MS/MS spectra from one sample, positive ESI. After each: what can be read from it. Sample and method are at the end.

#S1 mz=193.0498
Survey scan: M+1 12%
major: 149.0234 [C8H5O3+ (loss of C2H4O)]	193.0495 [C10H9O4+ (precursor)]. minor: 59.0497	65.0393	121.0282	133.1012	135.0442 [C8H7O2+ (loss of C2H2O2)]	139.0387	150.0265	169.9480	170.9726.
Interpretation: Composition C10H9O4+; not identified further. RT = 11.6 min Collision energy 30.

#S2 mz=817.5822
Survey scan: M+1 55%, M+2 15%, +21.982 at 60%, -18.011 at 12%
major: 73.0288 [C3H5O2+]	87.0442 [C4H7O2+]	89.0597	110.0362 [C6H6O2+•]	133.0858	355.2632 [C24H35O2+]	373.2736 [C24H37O3+]. moderate: 73.0652 [C4H9O+]	80.0547	88.0232	102.0675	117.0910 [C6H13O2+]	149.0235 [C8H5O3+]	177.1121	193.0494 [C10H9O4+]	221.1380. minor: 58.0419	124.0807	237.0756 [C12H13O5+]	281.1021 [C14H17O6+]	356.2666	374.2768.
Interpretation: Composition C48H81O10+; not identified further. RT = 11.7 min Collision energy 30.
Possible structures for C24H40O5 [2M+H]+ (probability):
  cholic acid, CC(CCC(=O)O)C1CCC2C3C(O)CC4CC(O)CCC4(C)C3CC(O)C12C: 30%
  Cygnocholic acid, CC(CCC(=O)O)C1CC(O)C2C3C(O)CC4CC(O)CCC4(C)C3CCC12C: 6%
  1,3,12-Trihydroxycholan-24-oic acid, CC(CCC(=O)O)C1CCC2C3CCC4CC(O)CC(O)C4(C)C3CC(O)C12C: 6%
  avicholic acid, CC(CCC(=O)O)C1C(O)CC2C3C(O)CC4CC(O)CCC4(C)C3CCC21C: 5%
  3alpha,12alpha,15alpha-Trihydroxy-5beta-cholan-24-oic Acid, CC(CCC(=O)O)C1CC(O)C2C3CCC4CC(O)CCC4(C)C3CC(O)C12C: 4%
  other: 49%

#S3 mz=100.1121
major: 55.0548 [C4H7+ (loss of C2H7N)]	56.0501 [C3H6N+ (loss of C3H8)]	83.0857 [C6H11+ (loss of NH3)]. moderate: 82.0655	88.0042	100.1119 [C6H14N+ (precursor)]. minor: 57.0704 [C4H9+ (loss of C2H5N)]	58.0295	59.9307	69.0339.
Interpretation: Likely formula C6H13N ([M+H]+, ion C6H14N+). RT = 11.8 min Collision energy 30.
Possible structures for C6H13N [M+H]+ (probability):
  Cyclohexylamine, NC1CCCCC1: 29%
  other: 71%

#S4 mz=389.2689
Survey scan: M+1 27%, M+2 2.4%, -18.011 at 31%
major: 335.2369 [C24H31O+ (loss of 3 H2O)]	353.2474 [C24H33O2+ (loss of 2 H2O)]	371.2581 [C24H35O3+ (loss of H2O)]	389.2684 [C24H37O4+ (precursor)]. moderate: 95.0855 [C7H11+]	157.1012 [C12H13+]	209.1326 [C16H17+ (loss of C8H20O4)]	227.1432 [C16H19O+ (loss of C8H18O3)]	235.1483	245.1537 [C16H21O2+ (loss of C8H16O2)]	253.1587	271.1692 [C18H23O2+ (loss of C6H14O2)]	317.2266 [C24H29+ (loss of H8O4)]	354.2509. minor: 93.0699 [C7H9+]	107.0855 [C8H11+]	145.1012 [C11H13+]	159.1168 [C12H15+]	197.1324 [C15H17+ (loss of C9H20O4)]	199.1482 [C15H19+ (loss of C9H18O4)]	211.1481 [C16H19+ (loss of C8H18O4)]	225.1635 [C17H21+ (loss of C7H16O4)].
Interpretation: Composition C24H37O4+; not identified further. Class: Steroids and steroid derivatives. RT = 11.8 min Collision energy 30.

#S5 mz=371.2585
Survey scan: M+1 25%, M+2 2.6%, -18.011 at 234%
major: 335.2369 [C24H31O+ (loss of 2 H2O)]	353.2475 [C24H33O2+ (loss of H2O)]	371.2581 [C24H35O3+ (precursor)]. moderate: 197.1324 [C15H17+ (loss of C9H18O3)]	317.2266 [C24H29+ (loss of 3 H2O)]. minor: 81.0701 [C6H9+]	93.0699 [C7H9+]	95.0855 [C7H11+]	105.0699 [C8H9+]	107.0855 [C8H11+]	133.1011	145.1012 [C11H13+]	157.1013 [C12H13+]	159.1169 [C12H15+]	169.1011 [C13H13+]	199.1481 [C15H19+ (loss of C9H16O3)]	209.1327 [C16H17+ (loss of C8H18O3)]	211.1482 [C16H19+ (loss of C8H16O3)]	227.1431 [C16H19O+ (loss of C8H16O2)]	241.1587 [C17H21O+ (loss of C7H14O2)]	311.2011 [C21H27O2+ (loss of C3H8O)]	354.2508.
Interpretation: Composition C24H35O3+; not identified further. Class: Steroids and steroid derivatives. May be an in-source fragment of S4. RT = 11.8 min Collision energy 30.

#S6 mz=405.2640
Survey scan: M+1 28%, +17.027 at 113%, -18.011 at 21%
major: 243.1380 [C16H19O2+ (loss of C8H18O3)]	351.2322 [C24H31O2+ (loss of 3 H2O)]	369.2426 [C24H33O3+ (loss of 2 H2O)]	387.2531 [C24H35O4+ (loss of H2O)]. moderate: 197.1324 [C15H17+]	209.1326 [C16H17+ (loss of C8H20O5)]	305.2267 [C23H29+ (loss of CH8O5)]	323.2367 [C23H31O+ (loss of CH6O4)]	333.2212 [C24H29O+ (loss of H8O4)]	370.2456. minor: 107.0855 [C8H11+]	119.0856 [C9H11+]	145.1013 [C11H13+]	159.1166 [C12H15+]	199.1478 [C15H19+]	223.1483	227.1424 [C16H19O+ (loss of C8H18O4)]	229.1590 [C16H21O+ (loss of C8H16O4)]	269.1549	318.3014	388.2581	405.2681 [C24H37O5+ (precursor)].
Interpretation: Tentative: 3a-7,12-diketo-cholanic-acid (C24H36O5, [M+H]+), CC(CCC(=O)O)C1CCC2C3C(=O)CC4CC(O)CCC4(C)C3CC(=O)C12C, or a close isomer. RT = 11.9 min Collision energy 30.

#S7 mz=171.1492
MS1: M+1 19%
major: 72.0448 [C3H6NO+ (loss of C6H13N)]	89.0710 [C3H9N2O+ (loss of C6H10)]	171.1491 [C9H19N2O+ (precursor)]. moderate: 69.0704 [C5H9+ (loss of C4H10N2O)]	83.0858 [C6H11+ (loss of C3H8N2O)]. minor: 55.0549 [C4H7+ (loss of C5H12N2O)]	57.0704	59.0499	68.9012	125.1329	125.9610	148.9767.
Interpretation: Likely formula C9H18N2O ([M+H]+, ion C9H19N2O+). RT = 12.0 min Collision energy 30.
Possible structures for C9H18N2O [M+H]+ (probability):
  3-Cyclohexyl-1,1-dimethylurea, CN(C)C(=O)NC1CCCCC1: 28%
  other: 72%

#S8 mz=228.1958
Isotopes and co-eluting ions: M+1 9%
major: 67.0547 [C5H7+ (loss of C8H19NO2)]	81.0701 [C6H9+ (loss of C7H17NO2)]	83.0857 [C6H11+ (loss of C7H15NO2)]	95.0855 [C7H11+ (loss of C6H15NO2)]	109.1012 [C8H13+ (loss of C5H13NO2)]	175.1481 [C13H19+ (loss of 2 H2O + NH3)]	193.1590 [C13H21O+ (loss of H2O + NH3)]. moderate: 55.0549 [C4H7+ (loss of C9H19NO2)]	69.0704 [C5H9+ (loss of C8H17NO2)]	93.0698 [C7H9+ (loss of C6H17NO2)]	97.0646 [C6H9O+ (loss of C7H17NO)]	97.1011 [C7H13+ (loss of C6H13NO2)]	119.0854 [C9H11+ (loss of C4H15NO2)]	133.1012	147.1169 [C11H15+ (loss of C2H11NO2)]	228.1969 [C13H26NO2+ (precursor)]. minor: 85.0650 [C5H9O+ (loss of C8H17NO)]	111.0805 [C7H11O+ (loss of C6H15NO)]	123.1169 [C9H15+ (loss of C4H11NO2)]	137.0963	151.1486 [C11H19+ (loss of C2H7NO2)]	211.1693 [C13H23O2+ (loss of NH3)].
Interpretation: Composition C13H26NO2+; not identified further. Class: Fatty Acyls. RT = 12.1 min Collision energy 30.

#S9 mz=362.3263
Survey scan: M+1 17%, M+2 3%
major: 362.3264 [C20H44NO4+ (precursor)]. moderate: 256.2634 [C16H34NO+ (loss of C4H10O3)]	300.2896 [C18H38NO2+ (loss of C2H6O2)]. minor: 57.0704 [C4H9+]	70.0656 [C4H8N+]	71.0859 [C5H11+]	72.0813	84.0809	86.0965	88.0758 [C4H10NO+]	89.0596	102.0914 [C5H12NO+]	132.1019 [C6H14NO2+]	146.1176 [C7H16NO2+]	212.2369 [C14H30N+ (loss of C6H14O4)]	238.2534	257.2666	301.2934	344.3171.
Interpretation: Composition C20H44NO4+; not identified further. RT = 12.2 min Collision energy 30.

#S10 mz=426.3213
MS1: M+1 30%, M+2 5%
major: 355.2630 [C24H35O2+ (loss of H9NO3)]	373.2735 [C24H37O3+ (loss of 2 H2O + NH3)]. moderate: 356.2664. minor: 81.0701 [C6H9+]	95.0854 [C7H11+]	105.0698 [C8H9+]	107.0854 [C8H11+]	119.0855 [C9H11+]	133.1010	145.1011 [C11H13+]	147.1167 [C11H15+]	159.1168 [C12H15+]	199.1480 [C15H19+]	213.1637 [C16H21+]	227.1437 [C16H19O+ (loss of C8H25NO4)]	227.1791 [C17H23+ (loss of C7H21NO5)]	245.1536	319.2421	337.2524 [C24H33O+ (loss of H11NO4)]	374.2770	391.2838 [C24H39O4+ (loss of H2O + NH3)]	426.3209 [C24H44NO5+ (precursor)].
Interpretation: Neutral formula C24H40O5 ([M+NH4]+); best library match cholic acid, SMILES CC12CCC(O)CC1CC(O)C1C2CC(O)C2(C)C(C(C)CCC(=O)O)CCC12. RT = 12.2 min Collision energy 30.

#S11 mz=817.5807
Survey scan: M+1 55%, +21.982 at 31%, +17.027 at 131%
major: 355.2628 [C24H35O2+]	373.2732 [C24H37O3+]. moderate: 213.1636 [C16H21+]	356.2662	374.2766. minor: 81.0701 [C6H9+]	95.0854 [C7H11+]	105.0698 [C8H9+]	107.0854 [C8H11+]	119.0854 [C9H11+]	133.1010	145.1011 [C11H13+]	147.1167 [C11H15+]	159.1167 [C12H15+]	161.1324	185.1323	199.1479 [C15H19+]	227.1434 [C16H19O+]	227.1789 [C17H23+]	245.1534 [C16H21O2+]	319.2419 [C24H31+]	337.2522 [C24H33O+].
Interpretation: Composition C48H81O10+; not identified further. RT = 12.2 min Collision energy 30.
Possible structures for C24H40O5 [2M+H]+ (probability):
  cholic acid, CC(CCC(=O)O)C1CCC2C3C(O)CC4CC(O)CCC4(C)C3CC(O)C12C: 30%
  other: 70%

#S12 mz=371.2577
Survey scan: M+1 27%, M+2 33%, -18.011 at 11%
major: 371.2579 [C24H35O3+ (precursor)]. moderate: 353.2473 [C24H33O2+ (loss of H2O)]. minor: 95.0854 [C7H11+]	101.0595 [C5H9O2+]	107.0853 [C8H11+]	119.0854 [C9H11+]	133.1010	145.1011 [C11H13+]	157.1008 [C12H13+]	159.1169 [C12H15+]	171.1165 [C13H15+]	185.1323 [C14H17+ (loss of C10H18O3)]	197.1323 [C15H17+ (loss of C9H18O3)]	199.1482 [C15H19+ (loss of C9H16O3)]	211.1480 [C16H19+ (loss of C8H16O3)]	225.1641 [C17H21+ (loss of C7H14O3)]	227.1429 [C16H19O+ (loss of C8H16O2)]	229.1585 [C16H21O+ (loss of C8H14O2)]	245.1535 [C16H21O2+ (loss of C8H14O)]	259.1691 [C17H23O2+ (loss of C7H12O)]	335.2366 [C24H31O+ (loss of 2 H2O)]	354.2507.
Interpretation: Composition C24H35O3+; not identified further. May be an in-source fragment. RT = 12.2 min Collision energy 30.

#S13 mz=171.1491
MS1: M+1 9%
major: 72.0448 [C3H6NO+ (loss of C6H13N)]	89.0710 [C3H9N2O+ (loss of C6H10)]	171.1491 [C9H19N2O+ (precursor)]. moderate: 69.0704 [C5H9+ (loss of C4H10N2O)]	83.0857 [C6H11+ (loss of C3H8N2O)]. minor: 55.0548 [C4H7+ (loss of C5H12N2O)]	125.1323	148.9767.
Interpretation: Likely formula C9H18N2O ([M+H]+, ion C9H19N2O+). RT = 12.3 min Collision energy 30.
Possible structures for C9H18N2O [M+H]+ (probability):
  3-Cyclohexyl-1,1-dimethylurea, CN(C)C(=O)NC1CCCCC1: 28%
  other: 72%

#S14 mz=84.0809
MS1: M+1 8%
major: 56.0502 [C3H6N+ (loss of C2H4)]	84.0810 [C5H10N+ (precursor)]. minor: 53.0030	62.0002	67.0545 [C5H7+ (loss of NH3)].
Interpretation: Composition C5H10N+; not identified further. RT = 12.4 min Collision energy 30.
Possible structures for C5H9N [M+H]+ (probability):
  Pentanenitrile, CCCCC#N: 16%
  2-methyl-3-methylideneazetidine, C=C1CNC1C: 4%
  other: 80%

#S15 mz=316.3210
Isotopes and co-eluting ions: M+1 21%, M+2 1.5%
major: 106.0863	316.3212 [C19H42NO2+ (precursor)]. moderate: 57.0706 [C4H9+]	88.0758. minor: 70.0657	71.0860 [C5H11+]	85.1013 [C6H13+].
Interpretation: Composition C19H42NO2+; not identified further. RT = 12.6 min Collision energy 30.

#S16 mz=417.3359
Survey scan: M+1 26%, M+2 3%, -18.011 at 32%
major: 81.0702 [C6H9+]	95.0856 [C7H11+]	109.1013 [C8H13+]	381.3154 [C27H41O+ (loss of 2 H2O)]	399.3262 [C27H43O2+ (loss of H2O)]	417.3373 [C27H45O3+ (precursor)]. moderate: 67.0549 [C5H7+]	85.0648 [C5H9O+]	93.0700 [C7H9+]	107.0856 [C8H11+]	119.0857 [C9H11+]	121.1012 [C9H13+]	135.1169 [C10H15+]	145.1010 [C11H13+]	147.1174 [C11H15+]	159.1170 [C12H15+]	169.1013 [C13H13+]	211.1483 [C16H19+]	251.1803	253.1947	271.2061 [C19H27O+ (loss of C8H18O2)]	363.3051 [C27H39+ (loss of 3 H2O)].
Interpretation: Composition C27H45O3+; not identified further. Class: Steroids and steroid derivatives. RT = 12.6 min Collision energy 30.

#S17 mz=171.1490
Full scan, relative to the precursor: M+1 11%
major: 72.0449 [C3H6NO+ (loss of C6H13N)]	89.0710 [C3H9N2O+ (loss of C6H10)]	171.1492 [C9H19N2O+ (precursor)]. moderate: 55.0549 [C4H7+ (loss of C5H12N2O)]	69.0704 [C5H9+ (loss of C4H10N2O)]	83.0857 [C6H11+ (loss of C3H8N2O)]. minor: 90.0743	97.1010 [C7H13+ (loss of C2H6N2O)].
Interpretation: Likely formula C9H18N2O ([M+H]+, ion C9H19N2O+). RT = 12.8 min Collision energy 30.
Possible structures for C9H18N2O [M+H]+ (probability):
  3-Cyclohexyl-1,1-dimethylurea, CN(C)C(=O)NC1CCCCC1: 28%
  other: 72%

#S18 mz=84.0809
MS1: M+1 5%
major: 56.0501 [C3H6N+ (loss of C2H4)]	84.0809 [C5H10N+ (precursor)]. minor: 55.0550 [C4H7+ (loss of CH3N)]	58.8966	67.0545 [C5H7+ (loss of NH3)].
Interpretation: Composition C5H10N+; not identified further. RT = 12.9 min Collision energy 30.
Possible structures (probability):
  Prolinol, OCC1CCCN1 as [M+H-H2O]+: 21%
  piperidin-3-ol, OC1CCCNC1 as [M+H-H2O]+: 10%
  Tetrahydropyridine, C1=CNCCC1 as [M+H]+: 5%
  other: 64%

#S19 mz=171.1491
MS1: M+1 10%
major: 72.0449 [C3H6NO+ (loss of C6H13N)]	89.0710 [C3H9N2O+ (loss of C6H10)]	171.1492 [C9H19N2O+ (precursor)]. moderate: 83.0857 [C6H11+ (loss of C3H8N2O)]. minor: 55.0549 [C4H7+ (loss of C5H12N2O)]	69.0704 [C5H9+ (loss of C4H10N2O)].
Interpretation: Likely formula C9H18N2O ([M+H]+, ion C9H19N2O+). RT = 13.1 min Collision energy 30.
Possible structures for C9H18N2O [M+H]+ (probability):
  3-Cyclohexyl-1,1-dimethylurea, CN(C)C(=O)NC1CCCCC1: 28%
  other: 72%

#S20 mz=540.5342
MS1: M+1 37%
major: 256.2633 [C16H34NO+]	311.2943 [C20H39O2+]	540.5344 [C34H70NO3+ (precursor)]. moderate: 59.0497 [C3H7O+]	88.0757 [C4H10NO+]	102.0913 [C5H12NO+]. minor: 57.0342 [C3H5O+]	57.0705 [C4H9+]	60.0597	69.0704	70.0656 [C4H8N+]	71.0860 [C5H11+]	85.1013 [C6H13+]	87.0441 [C4H7O2+]	89.0596	101.0596 [C5H9O2+]	117.0908 [C6H13O2+]	133.0857	175.1324 [C9H19O3+]	257.2671	274.2734 [C16H36NO2+]	312.2977.
Interpretation: Composition C34H70NO3+; not identified further. RT = 13.2 min Collision energy 30.
Possible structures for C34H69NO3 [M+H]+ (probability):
  2-[dodecyl(2-hydroxyethyl)amino]ethyl octadecanoate, CCCCCCCCCCCCCCCCCC(=O)OCCN(CCO)CCCCCCCCCCCC: 14%
  other: 86%

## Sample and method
Acquired on: Thermo Scientific Q Exactive Plus
MassIVE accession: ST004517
